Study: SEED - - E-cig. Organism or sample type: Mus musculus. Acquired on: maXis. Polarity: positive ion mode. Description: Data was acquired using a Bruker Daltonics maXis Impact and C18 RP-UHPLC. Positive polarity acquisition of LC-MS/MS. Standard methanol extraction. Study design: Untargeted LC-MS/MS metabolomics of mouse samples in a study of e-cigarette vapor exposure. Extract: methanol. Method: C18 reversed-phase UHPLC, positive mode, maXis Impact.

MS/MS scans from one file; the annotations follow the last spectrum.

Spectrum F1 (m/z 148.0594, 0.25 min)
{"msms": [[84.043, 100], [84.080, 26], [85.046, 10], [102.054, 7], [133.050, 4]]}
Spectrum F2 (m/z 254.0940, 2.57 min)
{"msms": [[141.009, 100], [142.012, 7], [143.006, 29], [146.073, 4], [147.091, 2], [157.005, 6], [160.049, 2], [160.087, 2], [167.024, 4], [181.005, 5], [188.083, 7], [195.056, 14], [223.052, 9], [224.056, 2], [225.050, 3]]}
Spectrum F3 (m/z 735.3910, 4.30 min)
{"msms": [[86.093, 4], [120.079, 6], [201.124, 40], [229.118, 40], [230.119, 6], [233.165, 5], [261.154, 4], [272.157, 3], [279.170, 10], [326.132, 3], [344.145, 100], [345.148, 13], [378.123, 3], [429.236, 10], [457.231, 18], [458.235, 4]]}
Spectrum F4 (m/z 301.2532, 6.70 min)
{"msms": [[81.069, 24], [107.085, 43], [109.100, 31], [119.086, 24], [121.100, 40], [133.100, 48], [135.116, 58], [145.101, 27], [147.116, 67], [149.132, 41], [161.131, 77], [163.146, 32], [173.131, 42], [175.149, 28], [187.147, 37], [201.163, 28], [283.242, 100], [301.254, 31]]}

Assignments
F1 (148.0594): [M+H]+ of C5H9NO4: glutamic acid, NC(CCC(=O)O)C(=O)O. Likely class: Carboxylic acids and derivatives.
Candidates for C5H9NO4 [M+H]+, with the chance of each: glutamic acid, NC(CCC(=O)O)C(=O)O, p=0.98 | none of these, p=0.02
Fragment ions: 84.043 C4H6NO+ (CH2O2 + H2O lost) | 102.054 C4H8NO2+ (CH2O2 lost)
F2 (254.0940): Composition C13H17ClNO2+; not identified further.
Fragment ions: 141.009 C7H6ClO+ | 157.005 C7H6ClO2+ (C6H11N lost) | 181.005 C9H6ClO2+ (C4H11N lost) | 188.083 C9H15ClNO+ (C4H2O lost) | 195.056 C11H12ClO+ (C2H5NO lost) | 223.052 C12H12ClO2+ (CH5N lost)
F3 (735.3910): Likely formula C35H54N6O11 ([M+H]+, ion C35H55N6O11+).
Fragment ions: 120.079 C8H10N+ | 279.170 C15H23N2O3+ | 344.145 C14H22N3O7+ | 429.236 C24H33N2O5+ | 457.231 C25H33N2O6+
F4 (301.2532): Composition C21H33O+; not identified further. Likely class: Steroids and steroid derivatives.
Fragment ions: 81.069 C6H9+ | 107.085 C8H11+ | 109.100 C8H13+ | 119.086 C9H11+ | 121.100 C9H13+ | 133.100 C10H13+ | 135.116 C10H15+ | 145.101 C11H13+ | 147.116 C11H15+ | 149.132 C11H17+ | 161.131 C12H17+ | 187.147 C14H19+ | 201.163 C15H21+ | 283.242 C21H31+ (H2O lost) | 301.254 C21H33O+ precursor
